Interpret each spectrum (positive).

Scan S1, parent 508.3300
81.0701 -- 2; 93.0701 -- 4 C7H9+; 110.0966 -- 63 C7H12N+; 150.1281 -- 2; 416.3167 -- 5 C26H42NO3+ loss of C2H4O4; 434.3274 -- 12 C26H44NO4+ loss of C2H2O3; 454.2957 -- 2; 472.3065 -- 17 C28H42NO5+ loss of 2 H2O; 490.3173 -- 58 C28H44NO6+ loss of H2O; 508.3278 -- 100 C28H46NO7+ precursor
Annotation: Ion C28H46NO7+, likely [M+H]+ of C28H45NO7; structure open. Confidence 0.90. Retention time: 375 s.

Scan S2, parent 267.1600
93.0701 -- 23 C7H9+; 107.0857 -- 33 C8H11+; 109.0651 -- 30 C7H9O+; 119.0856 -- 27 C9H11+; 121.1016 -- 32 C9H13+; 123.0805 -- 41 C8H11O+; 151.0759 -- 43 C9H11O2+; 159.1172 -- 26 C12H15+; 161.0958 -- 24 C11H13O+; 161.1329 -- 26 C12H17+; 163.1120 -- 24 C11H15O+; 189.1279 -- 43 C13H17O+ loss of C2H6O3; 193.0867 -- 34 C11H13O3+ loss of C4H10O; 203.1437 -- 36 C14H19O+ loss of CH2O2 + H2O; 205.1228 -- 63 C13H17O2+ loss of C2H6O2; 207.1391 -- 25 C13H19O2+ loss of C2H4O2; 221.1187 -- 26; 221.1538 -- 26 C14H21O2+ loss of CH2O2; 231.1387 -- 71 C15H19O2+ loss of 2 H2O; 235.1337 -- 39; 249.1488 -- 96 C15H21O3+ loss of H2O; 267.1582 -- 100 C15H23O4+ precursor
Annotation: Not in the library, but it fragments like Damsin (C=C1C(=O)OC2C1CCC(C)C1CCC(=O)C12C) offset by +18.0106 = +H2O. That gives C15H23O4+. The formula is firmer than the structure. Retention time: 376 s.

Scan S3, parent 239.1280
85.0286 -- 82 C4H5O2+; 95.0857 -- 38 C7H11+; 97.0650 -- 34 C6H9O+; 107.0857 -- 41 C8H11+; 111.0442 -- 17 C6H7O2+; 113.0962 -- 17 C7H13O+; 121.0650 -- 23 C8H9O+; 125.0963 -- 100 C8H13O+; 133.1015 -- 18 C10H13+; 137.0964 -- 84 C9H13O+; 139.0756 -- 33 C8H11O2+; 153.0914 -- 21 C9H13O2+ loss of C4H6O2; 155.1069 -- 19 C9H15O2+ loss of C4H4O2; 161.0964 -- 45 C11H13O+ loss of C2H6O3; 163.0757 -- 37 C10H11O2+ loss of C3H8O2; 179.1070 -- 74 C11H15O2+ loss of C2H4O2; 181.0862 -- 25 C10H13O3+ loss of C3H6O; 193.1228 -- 16 C12H17O2+ loss of CH2O2; 197.1176 -- 27 C11H17O3+ loss of C2H2O; 203.1071 -- 26 C13H15O2+ loss of 2 H2O; 221.1178 -- 68 C13H17O3+ loss of H2O; 239.1279 -- 59 C13H19O4+ precursor
Annotation: Ion C13H19O4+, likely [M+H]+ of C13H18O4; structure open. Confidence 0.96. Retention time: 377 s.

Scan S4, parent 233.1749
79.0547 -- 26 C6H7+; 81.0702 -- 100 C6H9+; 91.0545 -- 13 C7H7+; 97.0650 -- 43 C6H9O+; 99.0806 -- 96 C6H11O+; 105.0698 -- 13 C8H9+; 107.0858 -- 14 C8H11+; 115.0754 -- 86 C6H11O2+; 117.0914 -- 16 C6H13O2+; 119.0856 -- 15 C9H11+; 131.0862 -- 31 C10H11+; 145.0654 -- 15; 145.1011 -- 38 C11H13+ loss of CH12O4; 157.1226 -- 81 C9H17O2+ loss of C3H8O2; 159.0806 -- 14; 159.1173 -- 36; 173.0962 -- 37; 173.1329 -- 29; 187.1121 -- 44; 191.1068 -- 27; 215.0697 -- 16; 215.1079 -- 26
Annotation: The ion is C12H25O4+. Confidence 0.99. Retention time: 378 s.

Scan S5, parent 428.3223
101.0599 -- 16 C5H9O2+; 103.0755 -- 100 C5H11O2+; 115.0758 -- 15 C6H11O2+; 117.0548 -- 5 C5H9O3+; 117.0911 -- 71 C6H13O2+; 161.1175 -- 42 C8H17O3+; 175.1332 -- 22 C9H19O3+; 219.1595 -- 23 C11H23O4+; 233.1756 -- 5 C12H25O4+; 237.1697 -- 10 C11H25O5+; 277.2017 -- 4; 295.2112 -- 5 C14H31O6+; 353.2566 -- 4; 410.2282 -- 35; 411.2951 -- 20 C20H43O8+ loss of NH3
Annotation: Ion C20H46NO8+, likely [M+NH4]+ of C20H42O8; structure open. Likely class: Glycerolipids. Confidence 0.97. Retention time: 381 s.

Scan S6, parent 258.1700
111.0807 -- 49 C7H11O+; 113.0599 -- 100 C6H9O2+; 121.1013 -- 4 C9H13+; 177.1278 -- 10 C12H17O+ loss of CH7NO3; 195.1383 -- 12 C12H19O2+ loss of CH5NO2; 205.1228 -- 10 C13H17O2+ loss of 2 H2O + NH3; 223.1334 -- 40 C13H19O3+ loss of H2O + NH3; 241.1438 -- 29 C13H21O4+ loss of NH3; 258.1700 -- 5 C13H24NO4+ precursor
Annotation: The ion is C13H24NO4+. Likely class: Lactones. Confidence 1.00. Retention time: 382 s.

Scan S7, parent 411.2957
97.0650 -- 7 C6H9O+; 101.0599 -- 14 C5H9O2+; 103.0755 -- 100 C5H11O2+; 105.0697 -- 6 C8H9+; 115.0756 -- 17 C6H11O2+; 117.0914 -- 50 C6H13O2+; 123.0808 -- 7 C8H11O+; 145.1018 -- 7 C11H13+; 149.0971 -- 6 C10H13O+; 161.1176 -- 35 C8H17O3+; 169.1007 -- 5 C13H13+; 175.1330 -- 7 C9H19O3+; 199.1131 -- 6; 213.1281 -- 5 C15H17O+; 219.1583 -- 6; 231.1383 -- 6; 232.1427 -- 17; 259.1330 -- 15; 260.1368 -- 24; 291.1585 -- 8; 292.1617 -- 37; 347.1871 -- 6
Annotation: Ion C20H43O8+, likely [M+H]+ of C20H42O8; structure open. Confidence 0.93. Retention time: 382 s.

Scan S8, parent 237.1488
93.0701 -- 3 C7H9+; 99.0442 -- 3 C5H7O2+; 107.0856 -- 3 C8H11+; 109.0649 -- 5 C7H9O+; 119.0857 -- 3 C9H11+; 121.0650 -- 5 C8H9O+; 121.1014 -- 2 C9H13+; 131.0857 -- 4 C10H11+; 133.1014 -- 3 C10H13+; 135.0806 -- 6 C9H11O+; 137.0599 -- 5 C8H9O2+; 139.0755 -- 4 C8H11O2+ loss of C6H10O; 159.1171 -- 26 C12H15+ loss of C2H6O3; 161.0963 -- 3 C11H13O+ loss of C3H8O2; 163.0755 -- 9 C10H11O2+ loss of C4H10O; 173.1328 -- 3 C13H17+ loss of CH2O2 + H2O; 177.1276 -- 11 C12H17O+ loss of C2H4O2; 181.0862 -- 14 C10H13O3+ loss of C4H8; 191.1070 -- 3 C12H15O2+ loss of C2H6O; 191.1435 -- 2 C13H19O+ loss of CH2O2; 219.1383 -- 10 C14H19O2+ loss of H2O; 237.1488 -- 100 C14H21O3+ precursor
Annotation: The ion is C14H21O3+. Confidence 1.00. Retention time: 384 s.

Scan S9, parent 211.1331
81.0702 -- 8 C6H9+; 85.0650 -- 22 C5H9O+; 95.0855 -- 7 C7H11+; 105.0700 -- 7 C8H9+; 107.0857 -- 22 C8H11+; 109.0649 -- 49 C7H9O+; 109.1014 -- 10 C8H13+; 113.0598 -- 15 C6H9O2+ loss of C6H10O; 119.0858 -- 13 C9H11+ loss of C3H8O3; 121.1014 -- 7 C9H13+ loss of C3H6O3; 123.0806 -- 11 C8H11O+ loss of C4H8O2; 123.1169 -- 16 C9H15+ loss of C3H4O3; 133.1012 -- 9 C10H13+ loss of C2H6O3; 135.0806 -- 100 C9H11O+ loss of C3H8O2; 137.0965 -- 8 C9H13O+ loss of C3H6O2; 147.1170 -- 24 C11H15+ loss of CH2O2 + H2O; 151.0758 -- 6 C9H11O2+ loss of C3H8O; 151.1120 -- 52 C10H15O+ loss of C2H4O2; 165.1277 -- 14 C11H17O+ loss of CH2O2; 175.1119 -- 22 C12H15O+ loss of 2 H2O; 193.1227 -- 28 C12H17O2+ loss of H2O; 211.1325 -- 6 C12H19O3+ precursor
Annotation: Ion C12H19O3+, likely [M+H]+ of C12H18O3; structure open. Confidence 0.79. Retention time: 384 s.

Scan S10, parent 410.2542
85.0651 -- 6 C5H9O+; 177.0921 -- 6 C11H13O2+; 189.1275 -- 8 C13H17O+; 213.1278 -- 13 C15H17O+; 215.1436 -- 6 C15H19O+; 217.1229 -- 9 C14H17O2+; 231.1384 -- 42 C15H19O2+; 241.1232 -- 8; 259.1331 -- 83; 263.1649 -- 6 C16H23O3+; 277.1440 -- 9 C16H21O4+; 291.1591 -- 100 C17H23O4+; 378.2289 -- 10 C21H32NO5+ loss of CH4O; 392.2451 -- 21 C22H34NO5+ loss of H2O
Annotation: The ion is C22H36NO6+. Likely class: Prenol lipids. Confidence 0.98. Retention time: 386 s.

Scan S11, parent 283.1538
85.0285 -- 8 C4H5O2+; 97.0650 -- 15 C6H9O+; 107.0856 -- 10 C8H11+; 111.0807 -- 8 C7H11O+; 119.0856 -- 11 C9H11+; 123.0806 -- 10 C8H11O+; 137.0964 -- 8 C9H13O+; 139.0755 -- 12 C8H11O2+; 155.0706 -- 15 C8H11O3+; 159.1171 -- 11 C12H15+; 161.0963 -- 9 C11H13O+; 177.1279 -- 10 C12H17O+; 185.0811 -- 100 C9H13O4+ loss of C6H10O; 201.1271 -- 10 C14H17O+ loss of CH6O4; 203.1433 -- 24 C14H19O+ loss of CH4O4; 205.1226 -- 22 C13H17O2+ loss of C2H6O3; 219.1386 -- 15 C14H19O2+ loss of CH2O2 + H2O; 223.1323 -- 10 C13H19O3+ loss of C2H4O2; 229.1226 -- 10 C15H17O2+ loss of 3 H2O; 247.1330 -- 16 C15H19O3+ loss of 2 H2O; 265.1423 -- 17; 283.1515 -- 37 C15H23O5+ precursor
Annotation: The ion is C15H23O5+. Confidence 1.00. Retention time: 388 s.

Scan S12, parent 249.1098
119.0858 -- 3; 122.0713 -- 4; 123.0802 -- 3; 147.0811 -- 4 C10H11O+; 161.0943 -- 19 C9H14NaO+ loss of C3H4O3; 161.1329 -- 3; 171.1176 -- 3; 189.0915 -- 3; 189.1277 -- 7; 191.0682 -- 95 C9H12NaO3+ loss of C3H6O; 193.0857 -- 3; 203.1050 -- 14 C11H16NaO2+ loss of CH2O2; 203.1436 -- 6; 213.1270 -- 4; 221.1396 -- 3; 222.0899 -- 6; 231.1014 -- 6; 231.1387 -- 8; 249.1103 -- 100 C12H18NaO4+ precursor
Annotation: Ion C12H18NaO4+, likely [M+Na]+ of C12H18O4; structure open. Confidence 0.96. Retention time: 390 s.

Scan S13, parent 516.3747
75.0445 -- 4; 87.0443 -- 6 C4H7O2+; 89.0599 -- 47 C4H9O2+; 99.0444 -- 7 C5H7O2+; 101.0598 -- 9 C5H9O2+; 103.0755 -- 34 C5H11O2+; 115.0757 -- 4 C6H11O2+; 117.0912 -- 11 C6H13O2+; 129.0912 -- 7 C7H13O2+; 133.0861 -- 25 C6H13O3+; 147.1017 -- 14 C7H15O3+; 155.1069 -- 100 C9H15O2+; 161.1177 -- 11 C8H17O3+; 177.1126 -- 4 C8H17O4+; 205.1439 -- 6 C10H21O4+
Annotation: Ion C24H54NO10+, likely [M+NH4]+ of C24H50O10; structure open. Confidence 0.91. Retention time: 391 s.

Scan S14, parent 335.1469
107.0860 -- 2 C8H11+; 109.0648 -- 2 C7H9O+; 111.0055 -- 4 C3H4NaO3+; 119.0859 -- 2 C9H11+; 123.0807 -- 2 C8H11O+; 145.1014 -- 3 C11H13+; 191.0696 -- 2 C11H11O3+; 197.1324 -- 2 C15H17+; 229.1222 -- 5 C15H17O2+; 243.1371 -- 2; 247.1307 -- 27 C13H20NaO3+ loss of C3H4O3; 271.1336 -- 3; 271.1686 -- 4; 273.1468 -- 2 C15H22NaO3+ loss of CH2O3; 275.1260 -- 2 C14H20NaO4+ loss of C2H4O2; 289.1420 -- 11 C15H22NaO4+ loss of CH2O2; 289.1795 -- 3; 299.1283 -- 2; 299.1622 -- 2; 317.1379 -- 7; 317.1753 -- 9; 335.1467 -- 100 C16H24NaO6+ precursor
Annotation: Ion C16H24NaO6+, likely [M+Na]+ of C16H24O6; structure open. Confidence 0.90. Retention time: 391 s.

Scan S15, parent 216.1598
81.0698 -- 9 C6H9+; 93.0701 -- 6 C7H9+; 95.0857 -- 6 C7H11+; 97.1016 -- 5 C7H13+; 100.0756 -- 4 C5H10NO+; 107.0855 -- 4 C8H11+; 110.1045 -- 7; 116.0017 -- 4; 119.0855 -- 4; 121.1014 -- 45 C9H13+ loss of C2H9NO3; 138.1000 -- 7; 138.1282 -- 12 C9H16N+ loss of C2H6O3; 139.1121 -- 34 C9H15O+ loss of C2H7NO2; 149.0966 -- 12 C10H13O+ loss of CH9NO2; 151.9382 -- 13; 151.9789 -- 5; 156.1386 -- 12 C9H18NO+ loss of C2H4O2; 170.1261 -- 4; 171.0677 -- 4; 184.1335 -- 100 C10H18NO2+ loss of CH4O; 198.1212 -- 6; 198.2229 -- 4
Annotation: Ion C11H22NO3+, likely [M+H]+ of C11H21NO3; structure open. Likely class: Fatty Acyls. Confidence 0.97. Retention time: 392 s.

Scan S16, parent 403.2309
261.1310 -- 20 C10H22NaO6+; 331.2099 -- 2 C15H32NaO6+ loss of C3H4O2; 343.2119 -- 1; 403.2307 -- 100 C18H36NaO8+ precursor
Annotation: Ion C18H36NaO8+, likely [M+Na]+ of C18H36O8; structure open. Confidence 0.95. Retention time: 392 s.

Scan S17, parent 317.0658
97.0651 -- 2; 109.1014 -- 4; 133.1016 -- 2; 149.1328 -- 3; 230.1867 -- 2; 253.1808 -- 2; 299.1298 -- 2; 299.1642 -- 2; 302.0420 -- 65 C15H10O7+•; 317.0660 -- 100 C16H13O7+ precursor
Annotation: The ion is C16H13O7+. Likely class: Flavonoids. Confidence 1.00. Retention time: 392 s.

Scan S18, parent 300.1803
107.0858 -- 6 C8H11+; 111.0441 -- 4 C6H7O2+; 111.0806 -- 4 C7H11O+; 113.0596 -- 8 C6H9O2+; 123.0808 -- 6 C8H11O+; 125.0964 -- 6 C8H13O+; 129.0546 -- 5 C6H9O3+; 139.0755 -- 8 C8H11O2+; 153.0908 -- 4 C9H13O2+; 163.1119 -- 5 C11H15O+; 177.1279 -- 5 C12H17O+; 179.1068 -- 5 C11H15O2+; 181.0865 -- 24 C10H13O3+; 181.1215 -- 8; 205.1229 -- 7 C13H17O2+ loss of C2H9NO3; 207.1019 -- 7 C12H15O3+ loss of C3H11NO2; 223.1334 -- 38 C13H19O3+ loss of C2H7NO2; 225.1126 -- 31 C12H17O4+ loss of C3H9NO; 247.1331 -- 4 C15H19O3+ loss of 2 H2O + NH3; 259.1307 -- 27; 265.1437 -- 42 C15H21O4+ loss of H2O + NH3; 283.1540 -- 100 C15H23O5+ loss of NH3
Annotation: Ion C15H26NO5+, likely [M+NH4]+ of C15H22O5; structure open. Confidence 0.97. Retention time: 395 s.

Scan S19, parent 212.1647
79.0546 -- 6 C6H7+; 81.0701 -- 23 C6H9+; 83.0858 -- 31 C6H11+; 93.0701 -- 24 C7H9+; 95.0857 -- 11 C7H11+; 97.0650 -- 12 C6H9O+; 100.0758 -- 8 C5H10NO+; 107.0857 -- 20 C8H11+; 109.1014 -- 8 C8H13+; 110.0968 -- 4 C7H12N+; 111.0806 -- 13 C7H11O+; 114.0915 -- 8 C6H12NO+ loss of C6H10O; 121.1014 -- 14 C9H13+ loss of C3H9NO2; 128.1074 -- 4 C7H14NO+ loss of C5H8O; 149.1328 -- 59 C11H17+ loss of CH5NO2; 159.1172 -- 9 C12H15+ loss of 2 H2O + NH3; 166.1594 -- 85 C11H20N+ loss of CH2O2; 167.1434 -- 22 C11H19O+ loss of CH3NO; 177.1282 -- 4 C12H17O+ loss of H2O + NH3; 184.1699 -- 13 C11H22NO+ loss of CO; 194.1544 -- 7 C12H20NO+ loss of H2O; 212.1649 -- 100 C12H22NO2+ precursor
Annotation: The ion is C12H22NO2+. Confidence 1.00. Retention time: 395 s.

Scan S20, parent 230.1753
81.0702 -- 5 C6H9+; 83.0858 -- 7 C6H11+; 93.0700 -- 5 C7H9+; 107.0857 -- 5 C8H11+; 111.0807 -- 3; 149.1328 -- 20 C11H17+ loss of CH7NO3; 159.1171 -- 4; 166.1593 -- 26 C11H20N+ loss of CH2O2 + H2O; 167.1433 -- 8 C11H19O+ loss of CH5NO2; 184.1699 -- 7 C11H22NO+ loss of CH2O2; 194.1543 -- 4 C12H20NO+ loss of 2 H2O; 212.1649 -- 100 C12H22NO2+ loss of H2O
Annotation: Ion C12H24NO3+, likely [M+H]+ of C12H23NO3; structure open. Confidence 0.98. Retention time: 396 s.
Candidates for C12H23NO3 [M+H]+, with the chance of each: 12-amino-12-oxododecanoic acid, NC(=O)CCCCCCCCCCC(=O)O (in silico) (21%); none of these (79%)

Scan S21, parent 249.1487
105.0701 -- 17 C8H9+; 119.0860 -- 26 C9H11+; 123.0804 -- 16 C8H11O+; 133.0652 -- 18 C9H9O+; 133.1012 -- 14 C10H13+; 143.1071 -- 26 C8H15O2+; 145.1013 -- 16 C11H13+; 147.0809 -- 20 C10H11O+; 149.0599 -- 14 C9H9O2+; 149.0965 -- 20 C10H13O+; 151.0756 -- 20 C9H11O2+ loss of C6H10O; 159.1169 -- 18 C12H15+ loss of C3H6O3; 171.1175 -- 14 C13H15+ loss of C2H6O3; 175.0752 -- 25 C11H11O2+ loss of C4H10O; 185.1325 -- 20 C14H17+ loss of CH2O2 + H2O; 189.1275 -- 23 C13H17O+ loss of C2H4O2; 193.0860 -- 47 C11H13O3+ loss of C4H8; 195.1171 -- 17 C15H15+ loss of 3 H2O; 203.1434 -- 20 C14H19O+ loss of CH2O2; 213.1278 -- 52 C15H17O+ loss of 2 H2O; 231.1382 -- 42 C15H19O2+ loss of H2O; 249.1491 -- 100 C15H21O3+ precursor
Annotation: Ion C15H21O3+, likely [M+H]+ of C15H20O3; structure open. Confidence 0.87. Retention time: 397 s.

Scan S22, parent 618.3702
87.0442 -- 15 C4H7O2+; 89.0599 -- 21 C4H9O2+; 103.0392 -- 100 C4H7O3+; 131.0709 -- 4 C6H11O3+; 133.0863 -- 17 C6H13O3+; 147.0652 -- 10 C6H11O4+; 175.0966 -- 3; 184.0735 -- 15 C9H12O4+•
Annotation: Ion C27H56NO14+, likely [M+NH4]+ of C27H52O14; structure open. Likely class: Carboxylic acids and derivatives. Confidence 0.96. Retention time: 398 s.

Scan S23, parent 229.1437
81.0702 -- 13 C6H9+; 93.0702 -- 14 C7H9+; 95.0857 -- 12 C7H11+; 97.0650 -- 10 C6H9O+; 99.0442 -- 12 C5H7O2+; 107.0858 -- 10 C8H11+; 109.0650 -- 13 C7H9O+; 109.1014 -- 100 C8H13+; 119.0858 -- 19 C9H11+; 123.0805 -- 9 C8H11O+; 123.1171 -- 13 C9H15+; 127.1120 -- 23 C8H15O+; 129.0912 -- 10 C7H13O2+; 133.1013 -- 20 C10H13+ loss of C2H8O4; 137.0964 -- 20 C9H13O+ loss of C3H8O3; 151.1123 -- 18 C10H15O+ loss of C2H6O3; 169.0863 -- 9 C9H13O3+ loss of C3H8O; 169.1221 -- 17 C10H17O2+ loss of C2H4O2; 173.1179 -- 23 C9H17O3+ loss of C3H4O; 179.1071 -- 32 C11H15O2+ loss of CH6O2; 197.1173 -- 26 C11H17O3+ loss of CH4O; 229.1432 -- 22 C12H21O4+ precursor
Annotation: Ion C12H21O4+, likely [M+H]+ of C12H20O4; structure open. Confidence 0.80. Retention time: 398 s.

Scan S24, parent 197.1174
93.0701 -- 22 C7H9+; 95.0492 -- 11 C6H7O+; 95.0858 -- 15 C7H11+; 99.0443 -- 20 C5H7O2+ loss of C6H10O; 107.0857 -- 32 C8H11+ loss of C3H6O3; 109.0651 -- 11 C7H9O+ loss of C4H8O2; 109.1014 -- 43 C8H13+ loss of C3H4O3; 119.0857 -- 16 C9H11+ loss of C2H6O3; 123.0442 -- 19 C7H7O2+ loss of C4H10O; 123.0806 -- 19 C8H11O+ loss of C3H6O2; 133.1013 -- 37 C10H13+ loss of CH2O2 + H2O; 135.1170 -- 41 C10H15+ loss of CH2O3; 137.0601 -- 10 C8H9O2+ loss of C3H8O; 137.0964 -- 35 C9H13O+ loss of C2H4O2; 138.0664 -- 13; 139.0756 -- 12 C8H11O2+ loss of C3H6O; 151.1120 -- 24 C10H15O+ loss of CH2O2; 161.0965 -- 28 C11H13O+ loss of 2 H2O; 165.0913 -- 12 C10H13O2+ loss of CH4O; 169.1221 -- 14 C10H17O2+ loss of CO; 179.1069 -- 100 C11H15O2+ loss of H2O; 197.1169 -- 77 C11H17O3+ precursor
Annotation: The ion is C11H17O3+. Likely class: Benzofurans. Confidence 1.00. Possibly an in-source product of S23. Retention time: 399 s.

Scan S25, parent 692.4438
75.9276 -- 6; 87.0444 -- 42 C4H7O2+; 89.0599 -- 100 C4H9O2+; 103.0389 -- 6 C4H7O3+; 131.0698 -- 6 C6H11O3+; 133.0864 -- 82 C6H13O3+; 155.1069 -- 13 C9H15O2+; 177.1128 -- 9 C8H17O4+; 184.0735 -- 5; 350.8880 -- 6; 356.9137 -- 6; 401.3291 -- 6
Annotation: Ion C31H66NO15+, likely [M+NH4]+ of C31H62O15; structure open. Confidence 0.96. Retention time: 401 s.
Candidates for C31H62O15 [M+NH4]+, with the chance of each: C=CCOCCOCCOCCOCCOCCOCCOCCOCCOCCOCCOCCOCCOCCOCCO (26%); CC(C)(C)OC(=O)CCOCCOCCOCCOCCOCCOCCOCCOCCOCCOCCOCCOCCO (20%); COC(=O)CCOCCOCCOCCOCCOCCOCCOCCOCCOCCOCCOCCOCCOC(C)C (5%); none of these (49%)

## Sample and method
Organism: Pseudo-nitzschia multiseries
Mass spectrometer: Q-Exactive
Study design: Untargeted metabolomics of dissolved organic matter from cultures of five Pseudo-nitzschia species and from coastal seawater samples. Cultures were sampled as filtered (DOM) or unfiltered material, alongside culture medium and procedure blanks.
Preparation in this study: Solid phase extraction (PPL) of water, eluted with methanol; reverse phase C18 LC-MS, Q Exactive, positive electrospray.
Material: culture dissolved organic matter
Extract: unfiltered
Data set: Pseudonitzschia Metabolomes
